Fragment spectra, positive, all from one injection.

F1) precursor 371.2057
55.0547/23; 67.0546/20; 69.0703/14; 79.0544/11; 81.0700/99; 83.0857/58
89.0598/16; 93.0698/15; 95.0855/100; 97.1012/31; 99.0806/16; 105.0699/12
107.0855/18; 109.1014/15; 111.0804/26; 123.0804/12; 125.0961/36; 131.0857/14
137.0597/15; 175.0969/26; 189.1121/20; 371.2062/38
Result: The ion is C19H31O7+. This ion alone may not settle the call. Eluted at 4.3 min.
Peaks:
55.0547 = C4H7+
67.0546 = C5H7+
69.0703 = C5H9+
79.0544 = C6H7+
81.0700 = C6H9+
83.0857 = C6H11+
89.0598 = C4H9O2+
93.0698 = C7H9+
95.0855 = C7H11+
97.1012 = C7H13+
99.0806 = C6H11O+
105.0699 = C8H9+
107.0855 = C8H11+
109.1014 = C8H13+
111.0804 = C7H11O+
131.0857 = C10H11+
137.0597 = C8H9O2+
175.0969 = C8H15O4+ (C11H16O3 lost)
189.1121 = C9H17O4+ (C10H14O3 lost)
371.2062 = C19H31O7+ precursor

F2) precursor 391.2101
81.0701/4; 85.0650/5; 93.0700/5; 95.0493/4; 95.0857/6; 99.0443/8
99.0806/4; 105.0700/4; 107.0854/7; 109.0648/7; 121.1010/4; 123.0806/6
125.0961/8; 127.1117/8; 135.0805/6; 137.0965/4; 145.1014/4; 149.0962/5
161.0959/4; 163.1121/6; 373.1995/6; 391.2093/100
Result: The ion is C20H32NaO6+. Eluted at 4.4 min.
Peaks:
81.0701 = C6H9+
85.0650 = C5H9O+
93.0700 = C7H9+
95.0493 = C6H7O+
95.0857 = C7H11+
99.0443 = C5H7O2+
99.0806 = C6H11O+
105.0700 = C8H9+
107.0854 = C8H11+
109.0648 = C7H9O+
121.1010 = C9H13+
127.1117 = C8H15O+
135.0805 = C9H11O+
137.0965 = C9H13O+
145.1014 = C11H13+
149.0962 = C10H13O+
161.0959 = C11H13O+
163.1121 = C11H15O+
373.1995 = C20H30NaO5+ (H2O lost)
391.2093 = C20H32NaO6+ precursor

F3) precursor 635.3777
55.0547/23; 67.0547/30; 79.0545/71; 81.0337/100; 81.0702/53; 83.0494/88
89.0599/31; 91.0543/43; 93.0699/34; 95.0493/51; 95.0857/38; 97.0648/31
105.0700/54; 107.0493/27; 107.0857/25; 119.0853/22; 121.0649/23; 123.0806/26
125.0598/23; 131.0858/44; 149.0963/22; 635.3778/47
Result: Level 4: C35H54O10 | [M+H]+. Eluted at 4.4 min.
Peaks:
55.0547 = C4H7+
67.0547 = C5H7+
79.0545 = C6H7+
81.0337 = C5H5O+
81.0702 = C6H9+
83.0494 = C5H7O+
91.0543 = C7H7+
93.0699 = C7H9+
95.0493 = C6H7O+
95.0857 = C7H11+
97.0648 = C6H9O+
105.0700 = C8H9+
107.0493 = C7H7O+
107.0857 = C8H11+
119.0853 = C9H11+
121.0649 = C8H9O+
125.0598 = C7H9O2+
131.0858 = C10H11+
149.0963 = C10H13O+
635.3778 = C35H55O10+ precursor

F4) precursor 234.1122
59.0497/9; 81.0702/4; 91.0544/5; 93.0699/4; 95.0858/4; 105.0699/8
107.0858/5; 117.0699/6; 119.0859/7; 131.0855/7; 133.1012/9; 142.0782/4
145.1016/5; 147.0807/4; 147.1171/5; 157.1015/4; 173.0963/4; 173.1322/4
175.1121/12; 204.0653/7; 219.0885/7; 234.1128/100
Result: Ion C13H16NO3+, likely [M+H]+ of C13H15NO3; structure open. Eluted at 4.5 min.
Peaks:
59.0497 = C3H7O+ (C10H9NO2 lost)
81.0702 = C6H9+ (C7H7NO3 lost)
91.0544 = C7H7+ (C6H9NO3 lost)
93.0699 = C7H9+ (C6H7NO3 lost)
95.0858 = C7H11+ (C6H5NO3 lost)
105.0699 = C8H9+ (C5H7NO3 lost)
107.0858 = C8H11+ (C5H5NO3 lost)
117.0699 = C9H9+ (C4H7NO3 lost)
119.0859 = C9H11+ (C4H5NO3 lost)
131.0855 = C10H11+ (C3H5NO3 lost)
133.1012 = C10H13+ (C3H3NO3 lost)
142.0782 = C11H10+•
145.1016 = C11H13+ (C2H3NO3 lost)
147.0807 = C10H11O+ (C3H5NO2 lost)
147.1171 = C11H15+ (C2HNO3 lost)
157.1015 = C12H13+ (CH3NO3 lost)
173.0963 = C12H13O+ (CH3NO2 lost)
175.1121 = C12H15O+ (CHNO2 lost)
204.0653 = C11H10NO3+ (C2H6 lost)
219.0885 = C12H13NO3+•
234.1128 = C13H16NO3+ precursor
Chance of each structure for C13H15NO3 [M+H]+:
2-ethyl-5,8-dimethoxy-1H-quinolin-4-one, CCc1cc(=O)c2c(OC)ccc(OC)c2[nH]1: 5%
2-ethyl-5,7-dimethoxy-1H-quinolin-4-one, CCc1cc(=O)c2c(OC)cc(OC)cc2[nH]1: 5%
5,8-dimethoxy-2,3-dimethyl-1H-quinolin-4-one, COc1ccc(OC)c2c(=O)c(C)c(C)[nH]c12: 3%
not listed: 87%

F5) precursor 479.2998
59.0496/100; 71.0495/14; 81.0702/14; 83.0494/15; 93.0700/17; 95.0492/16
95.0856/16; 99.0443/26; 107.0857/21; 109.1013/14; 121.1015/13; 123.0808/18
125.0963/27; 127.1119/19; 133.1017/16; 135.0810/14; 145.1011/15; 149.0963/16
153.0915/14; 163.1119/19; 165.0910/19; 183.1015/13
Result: The ion is C27H43O7+. Eluted at 4.5 min.
Peaks:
59.0496 = C3H7O+
71.0495 = C4H7O+
81.0702 = C6H9+
83.0494 = C5H7O+
93.0700 = C7H9+
95.0492 = C6H7O+
95.0856 = C7H11+
99.0443 = C5H7O2+
107.0857 = C8H11+
109.1013 = C8H13+
121.1015 = C9H13+
127.1119 = C8H15O+
133.1017 = C10H13+
135.0810 = C9H11O+
145.1011 = C11H13+
149.0963 = C10H13O+
153.0915 = C9H13O2+
163.1119 = C11H15O+
165.0910 = C10H13O2+
183.1015 = C10H15O3+

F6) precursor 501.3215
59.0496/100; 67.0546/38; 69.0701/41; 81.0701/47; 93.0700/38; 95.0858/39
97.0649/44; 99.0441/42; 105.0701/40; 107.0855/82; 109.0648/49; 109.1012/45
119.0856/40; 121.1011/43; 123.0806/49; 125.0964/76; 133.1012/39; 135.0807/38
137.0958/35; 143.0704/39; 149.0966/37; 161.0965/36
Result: Ion formula probably C30H45O6+. Eluted at 4.6 min.
Peaks:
59.0496 = C3H7O+
67.0546 = C5H7+
69.0701 = C5H9+
81.0701 = C6H9+
93.0700 = C7H9+
95.0858 = C7H11+
97.0649 = C6H9O+
99.0441 = C5H7O2+
105.0701 = C8H9+
107.0855 = C8H11+
109.0648 = C7H9O+
109.1012 = C8H13+
119.0856 = C9H11+
121.1011 = C9H13+
133.1012 = C10H13+
135.0807 = C9H11O+
137.0958 = C9H13O+
143.0704 = C7H11O3+
149.0966 = C10H13O+
161.0965 = C11H13O+

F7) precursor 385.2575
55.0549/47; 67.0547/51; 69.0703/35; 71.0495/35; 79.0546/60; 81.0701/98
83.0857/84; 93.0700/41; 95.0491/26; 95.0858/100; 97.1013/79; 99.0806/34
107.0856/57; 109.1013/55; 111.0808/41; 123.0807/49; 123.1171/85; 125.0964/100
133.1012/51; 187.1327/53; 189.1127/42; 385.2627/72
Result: No annotation. Eluted at 4.8 min.

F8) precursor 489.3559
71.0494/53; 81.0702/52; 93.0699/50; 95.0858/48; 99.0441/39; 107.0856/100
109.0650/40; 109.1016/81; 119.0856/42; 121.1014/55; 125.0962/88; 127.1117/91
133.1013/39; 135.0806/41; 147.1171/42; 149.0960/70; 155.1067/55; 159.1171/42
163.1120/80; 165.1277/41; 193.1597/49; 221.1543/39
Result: The ion is C30H49O5+. Likely class: Prenol lipids. Eluted at 4.8 min.
Peaks:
71.0494 = C4H7O+
81.0702 = C6H9+
93.0699 = C7H9+
95.0858 = C7H11+
99.0441 = C5H7O2+
107.0856 = C8H11+
109.0650 = C7H9O+
109.1016 = C8H13+
119.0856 = C9H11+
121.1014 = C9H13+
127.1117 = C8H15O+
133.1013 = C10H13+
135.0806 = C9H11O+
147.1171 = C11H15+
149.0960 = C10H13O+
155.1067 = C9H15O2+
159.1171 = C12H15+
163.1120 = C11H15O+
165.1277 = C11H17O+
193.1597 = C13H21O+
221.1543 = C14H21O2+

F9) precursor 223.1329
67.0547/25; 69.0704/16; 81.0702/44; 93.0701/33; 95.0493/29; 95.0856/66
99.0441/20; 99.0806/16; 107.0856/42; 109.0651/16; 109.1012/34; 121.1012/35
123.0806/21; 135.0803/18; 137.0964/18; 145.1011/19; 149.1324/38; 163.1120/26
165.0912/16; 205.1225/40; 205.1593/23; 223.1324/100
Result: The ion is C13H19O3+. Eluted at 4.8 min.
Peaks:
67.0547 = C5H7+ (C8H12O3 lost)
69.0704 = C5H9+ (C8H10O3 lost)
81.0702 = C6H9+ (C7H10O3 lost)
93.0701 = C7H9+ (C6H10O3 lost)
95.0493 = C6H7O+ (C7H12O2 lost)
95.0856 = C7H11+ (C6H8O3 lost)
99.0441 = C5H7O2+ (C8H12O lost)
99.0806 = C6H11O+ (C7H8O2 lost)
107.0856 = C8H11+ (C5H8O3 lost)
109.0651 = C7H9O+ (C6H10O2 lost)
109.1012 = C8H13+ (C5H6O3 lost)
121.1012 = C9H13+ (C4H6O3 lost)
135.0803 = C9H11O+ (C4H8O2 lost)
137.0964 = C9H13O+ (C4H6O2 lost)
145.1011 = C11H13+ (C2H6O3 lost)
149.1324 = C11H17+ (C2H2O3 lost)
163.1120 = C11H15O+ (C2H4O2 lost)
165.0912 = C10H13O2+ (C3H6O lost)
205.1225 = C13H17O2+ (H2O lost)
223.1324 = C13H19O3+ precursor

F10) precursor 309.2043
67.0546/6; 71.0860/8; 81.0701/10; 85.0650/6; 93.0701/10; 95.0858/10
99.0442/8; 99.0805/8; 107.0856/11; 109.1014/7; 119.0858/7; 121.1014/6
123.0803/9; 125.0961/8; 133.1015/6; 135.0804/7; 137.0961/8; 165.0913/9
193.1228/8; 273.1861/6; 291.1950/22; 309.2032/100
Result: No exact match. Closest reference: FA 18:3;O2 ([M+H-H2O]+ 293.2111), shifted by +15.9949 (+O). That gives C18H29O4+. The link is tentative. Eluted at 4.9 min.
Peaks:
67.0546 = C5H7+
81.0701 = C6H9+
85.0650 = C5H9O+
93.0701 = C7H9+
95.0858 = C7H11+
99.0442 = C5H7O2+
99.0805 = C6H11O+
107.0856 = C8H11+
109.1014 = C8H13+
119.0858 = C9H11+ (C9H18O4 lost)
121.1014 = C9H13+ (C9H16O4 lost)
133.1015 = C10H13+ (C8H16O4 lost)
135.0804 = C9H11O+ (C9H18O3 lost)
137.0961 = C9H13O+ (C9H16O3 lost)
165.0913 = C10H13O2+ (C8H16O2 lost)
193.1228 = C12H17O2+ (C6H12O2 lost)
291.1950 = C18H27O3+ (H2O lost)
309.2032 = C18H29O4+ precursor

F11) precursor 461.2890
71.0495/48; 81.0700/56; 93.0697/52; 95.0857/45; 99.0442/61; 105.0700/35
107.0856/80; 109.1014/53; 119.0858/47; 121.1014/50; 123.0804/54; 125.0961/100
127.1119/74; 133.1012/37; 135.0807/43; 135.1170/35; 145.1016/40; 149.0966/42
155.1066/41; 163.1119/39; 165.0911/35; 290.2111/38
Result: The ion is C27H41O6+. Eluted at 5.0 min.
Peaks:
71.0495 = C4H7O+
81.0700 = C6H9+
93.0697 = C7H9+
95.0857 = C7H11+
99.0442 = C5H7O2+
105.0700 = C8H9+
107.0856 = C8H11+
109.1014 = C8H13+
119.0858 = C9H11+
121.1014 = C9H13+
127.1119 = C8H15O+
133.1012 = C10H13+
135.0807 = C9H11O+
135.1170 = C10H15+
145.1016 = C11H13+
149.0966 = C10H13O+
155.1066 = C9H15O2+
163.1119 = C11H15O+
165.0911 = C10H13O2+

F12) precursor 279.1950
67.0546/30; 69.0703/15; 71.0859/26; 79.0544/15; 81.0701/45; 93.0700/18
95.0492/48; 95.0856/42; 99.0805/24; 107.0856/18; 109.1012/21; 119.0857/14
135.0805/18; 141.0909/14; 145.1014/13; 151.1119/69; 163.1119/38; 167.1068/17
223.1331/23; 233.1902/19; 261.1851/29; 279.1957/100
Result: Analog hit: FA 18:3;O2 | [M+H-H2O]+ | delta -14.0157 | -CH2. Ion formula C17H27O3+. The scaffold is a hypothesis. Eluted at 5.0 min.
Peaks:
67.0546 = C5H7+
69.0703 = C5H9+
71.0859 = C5H11+
79.0544 = C6H7+
81.0701 = C6H9+ (C11H18O3 lost)
93.0700 = C7H9+ (C10H18O3 lost)
95.0492 = C6H7O+ (C11H20O2 lost)
95.0856 = C7H11+ (C10H16O3 lost)
99.0805 = C6H11O+ (C11H16O2 lost)
107.0856 = C8H11+ (C9H16O3 lost)
109.1012 = C8H13+ (C9H14O3 lost)
119.0857 = C9H11+ (C8H16O3 lost)
135.0805 = C9H11O+ (C8H16O2 lost)
145.1014 = C11H13+ (C6H14O3 lost)
151.1119 = C10H15O+ (C7H12O2 lost)
163.1119 = C11H15O+ (C6H12O2 lost)
223.1331 = C13H19O3+ (C4H8 lost)
261.1851 = C17H25O2+ (H2O lost)
279.1957 = C17H27O3+ precursor

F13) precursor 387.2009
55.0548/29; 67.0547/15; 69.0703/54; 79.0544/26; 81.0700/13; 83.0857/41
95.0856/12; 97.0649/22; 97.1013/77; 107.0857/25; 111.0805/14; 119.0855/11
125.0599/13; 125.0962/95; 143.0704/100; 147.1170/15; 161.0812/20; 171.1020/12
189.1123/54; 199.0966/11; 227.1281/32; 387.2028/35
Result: The ion is C19H31O8+. Eluted at 5.2 min.
Peaks:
55.0548 = C4H7+
67.0547 = C5H7+
69.0703 = C5H9+
79.0544 = C6H7+
81.0700 = C6H9+
83.0857 = C6H11+
95.0856 = C7H11+
97.0649 = C6H9O+
97.1013 = C7H13+
107.0857 = C8H11+
111.0805 = C7H11O+
119.0855 = C9H11+
125.0599 = C7H9O2+
143.0704 = C7H11O3+
147.1170 = C11H15+
161.0812 = C7H13O4+
171.1020 = C9H15O3+
189.1123 = C9H17O4+ (C10H14O4 lost)
199.0966 = C10H15O4+ (C9H16O4 lost)
227.1281 = C12H19O4+ (C7H12O4 lost)
387.2028 = C19H31O8+ precursor

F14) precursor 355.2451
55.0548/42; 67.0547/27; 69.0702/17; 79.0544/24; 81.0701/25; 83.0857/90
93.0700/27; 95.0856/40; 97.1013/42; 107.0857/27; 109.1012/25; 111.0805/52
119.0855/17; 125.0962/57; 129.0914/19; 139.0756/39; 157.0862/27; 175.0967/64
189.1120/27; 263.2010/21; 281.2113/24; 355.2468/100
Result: The ion is C20H35O5+. Eluted at 5.2 min.
Peaks:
55.0548 = C4H7+
67.0547 = C5H7+
69.0702 = C5H9+
79.0544 = C6H7+
81.0701 = C6H9+
83.0857 = C6H11+
93.0700 = C7H9+
95.0856 = C7H11+
97.1013 = C7H13+
107.0857 = C8H11+
109.1012 = C8H13+
111.0805 = C7H11O+
119.0855 = C9H11+
129.0914 = C7H13O2+
139.0756 = C8H11O2+
157.0862 = C8H13O3+ (C12H22O2 lost)
175.0967 = C8H15O4+ (C12H20O lost)
189.1120 = C9H17O4+ (C11H18O lost)
263.2010 = C17H27O2+ (C3H8O3 lost)
281.2113 = C17H29O3+ (C3H6O2 lost)
355.2468 = C20H35O5+ precursor

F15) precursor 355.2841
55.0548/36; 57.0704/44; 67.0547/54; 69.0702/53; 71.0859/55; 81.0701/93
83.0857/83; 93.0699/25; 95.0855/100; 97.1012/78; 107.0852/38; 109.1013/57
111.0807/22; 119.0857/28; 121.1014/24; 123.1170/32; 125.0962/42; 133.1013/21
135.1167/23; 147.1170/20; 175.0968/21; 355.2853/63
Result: The ion is C21H39O4+. Eluted at 5.5 min.
Peaks:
55.0548 = C4H7+
57.0704 = C4H9+
67.0547 = C5H7+
69.0702 = C5H9+
71.0859 = C5H11+
81.0701 = C6H9+
83.0857 = C6H11+
93.0699 = C7H9+
95.0855 = C7H11+
97.1012 = C7H13+
107.0852 = C8H11+
109.1013 = C8H13+
111.0807 = C7H11O+
119.0857 = C9H11+
121.1014 = C9H13+
123.1170 = C9H15+
133.1013 = C10H13+
135.1167 = C10H15+
147.1170 = C11H15+
175.0968 = C8H15O4+ (C13H24 lost)
355.2853 = C21H39O4+ precursor

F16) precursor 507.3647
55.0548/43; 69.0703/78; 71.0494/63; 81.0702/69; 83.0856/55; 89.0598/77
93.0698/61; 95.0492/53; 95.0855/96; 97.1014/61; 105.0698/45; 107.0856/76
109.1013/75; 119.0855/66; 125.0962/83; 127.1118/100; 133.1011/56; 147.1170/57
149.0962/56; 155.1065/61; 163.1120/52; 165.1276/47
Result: The ion is C30H51O6+. Eluted at 5.5 min.
Peaks:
55.0548 = C4H7+
69.0703 = C5H9+
71.0494 = C4H7O+
81.0702 = C6H9+
83.0856 = C6H11+
93.0698 = C7H9+
95.0492 = C6H7O+
95.0855 = C7H11+
97.1014 = C7H13+
105.0698 = C8H9+
107.0856 = C8H11+
109.1013 = C8H13+
119.0855 = C9H11+
127.1118 = C8H15O+
133.1011 = C10H13+
147.1170 = C11H15+
149.0962 = C10H13O+
155.1065 = C9H15O2+
163.1120 = C11H15O+
165.1276 = C11H17O+

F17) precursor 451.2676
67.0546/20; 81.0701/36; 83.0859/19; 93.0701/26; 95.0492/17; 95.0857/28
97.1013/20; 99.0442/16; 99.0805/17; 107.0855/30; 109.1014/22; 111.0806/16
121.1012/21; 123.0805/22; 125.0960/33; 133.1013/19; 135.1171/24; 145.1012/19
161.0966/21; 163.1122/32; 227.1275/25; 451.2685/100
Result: The ion is C25H39O7+. Eluted at 5.6 min.
Peaks:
67.0546 = C5H7+
81.0701 = C6H9+
83.0859 = C6H11+
93.0701 = C7H9+
95.0492 = C6H7O+
95.0857 = C7H11+
97.1013 = C7H13+
99.0442 = C5H7O2+
99.0805 = C6H11O+
107.0855 = C8H11+
109.1014 = C8H13+
111.0806 = C7H11O+
121.1012 = C9H13+
133.1013 = C10H13+
135.1171 = C10H15+
145.1012 = C11H13+
161.0966 = C11H13O+
163.1122 = C11H15O+
227.1275 = C12H19O4+
451.2685 = C25H39O7+ precursor

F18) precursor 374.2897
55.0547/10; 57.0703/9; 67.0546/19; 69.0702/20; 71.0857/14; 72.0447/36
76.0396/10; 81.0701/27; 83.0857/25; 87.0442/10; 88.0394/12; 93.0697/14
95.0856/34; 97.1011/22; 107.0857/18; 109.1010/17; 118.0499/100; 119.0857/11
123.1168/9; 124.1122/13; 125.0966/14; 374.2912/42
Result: Formula C20H39NO5 ([M+H]+), rings plus double bonds: 2. No structure assigned. Eluted at 5.6 min.
Peaks:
55.0547 = C4H7+
57.0703 = C4H9+
67.0546 = C5H7+
69.0702 = C5H9+
71.0857 = C5H11+
72.0447 = C3H6NO+
76.0396 = C2H6NO2+
81.0701 = C6H9+
83.0857 = C6H11+
87.0442 = C4H7O2+
88.0394 = C3H6NO2+
93.0697 = C7H9+
95.0856 = C7H11+
97.1011 = C7H13+
107.0857 = C8H11+
109.1010 = C8H13+
118.0499 = C4H8NO3+
119.0857 = C9H11+
123.1168 = C9H15+
124.1122 = C8H14N+
374.2912 = C20H40NO5+ precursor

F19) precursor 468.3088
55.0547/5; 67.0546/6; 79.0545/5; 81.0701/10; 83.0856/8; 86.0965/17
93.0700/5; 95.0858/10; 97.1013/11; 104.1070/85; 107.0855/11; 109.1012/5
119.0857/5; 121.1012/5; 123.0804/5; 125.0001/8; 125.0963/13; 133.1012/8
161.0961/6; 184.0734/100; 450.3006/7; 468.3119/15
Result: Lipid: LPC 14:0 (C22H46NO7P, [M+H]+). Eluted at 5.6 min.
Peaks:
55.0547 = C4H7+
67.0546 = C5H7+
79.0545 = C6H7+
81.0701 = C6H9+
83.0856 = C6H11+
86.0965 = C5H12N+
93.0700 = C7H9+
95.0858 = C7H11+
97.1013 = C7H13+
104.1070 = C5H14NO+
107.0855 = C8H11+
109.1012 = C8H13+
119.0857 = C9H11+
121.1012 = C9H13+
125.0001 = C2H6O4P+
133.1012 = C10H13+
161.0961 = C11H13O+
184.0734 = C5H15NO4P+
468.3119 = C22H47NO7P+ precursor

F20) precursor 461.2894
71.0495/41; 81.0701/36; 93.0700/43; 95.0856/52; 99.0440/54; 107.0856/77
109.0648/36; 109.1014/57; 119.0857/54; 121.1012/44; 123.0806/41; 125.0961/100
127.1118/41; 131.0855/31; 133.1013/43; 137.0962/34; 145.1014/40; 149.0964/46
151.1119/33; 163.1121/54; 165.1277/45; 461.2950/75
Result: Unknown. Eluted at 5.6 min.

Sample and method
Instrument: Q Exactive
Sample: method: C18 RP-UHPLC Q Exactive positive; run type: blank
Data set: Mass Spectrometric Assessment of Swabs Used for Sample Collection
